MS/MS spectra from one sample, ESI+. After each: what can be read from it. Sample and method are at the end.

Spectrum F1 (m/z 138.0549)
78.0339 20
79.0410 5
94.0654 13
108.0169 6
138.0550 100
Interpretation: The ion is C7H8NO2+. Confidence 1.00. Retention 1.4 min.
Peaks:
138.0550: C7H8NO2+ (precursor)
94.0654: C6H8N+ loss of CO2
79.0410: C5H5N+•
78.0339: C5H4N+ loss of C2H4O2

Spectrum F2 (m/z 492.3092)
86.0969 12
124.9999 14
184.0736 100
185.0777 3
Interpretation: The ion is C24H47NO7P+. Confidence 0.99. Retention 15.6 min.
Peaks:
184.0736: C5H15NO4P+
124.9999: C2H6O4P+
86.0969: C5H12N+

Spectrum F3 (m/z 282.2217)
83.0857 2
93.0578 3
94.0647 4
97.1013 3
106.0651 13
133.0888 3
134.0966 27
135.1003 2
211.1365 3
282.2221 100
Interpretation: C20H28N+; most likely C20H27N as [M+H]+. No structure assigned. Confidence 0.98. Retention 19.0 min.
Peaks:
282.2221: C20H28N+ (precursor)
134.0966: C9H12N+
106.0651: C7H8N+
97.1013: C7H13+
94.0647: C6H8N+
93.0578: C6H7N+•
83.0857: C6H11+

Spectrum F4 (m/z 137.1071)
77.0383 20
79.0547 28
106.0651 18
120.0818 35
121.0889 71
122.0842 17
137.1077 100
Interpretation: C8H13N2+; most likely C8H12N2 as [M+H]+. No structure assigned. Class: Benzene and substituted derivatives. Confidence 0.93. Retention 25.0 min.
Peaks:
137.1077: C8H13N2+ (precursor)
122.0842: C7H10N2+•
121.0889: C8H11N+•
120.0818: C8H10N+ loss of NH3
106.0651: C7H8N+ loss of CH5N
79.0547: C6H7+ loss of C2H6N2
77.0383: C6H5+ loss of C2H8N2

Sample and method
Species: Pseudo-nitzschia multistriata
MS platform: Bruker Daltonics maXis series
Medium: artificial sea water
Material: cell pellet endo-metabolites
Dataset: MetaboLights MTBLS1714 - GNPS A metabolomics exploration of the sexual phase in the marine diatom Pseudo-nitzschia multistriata
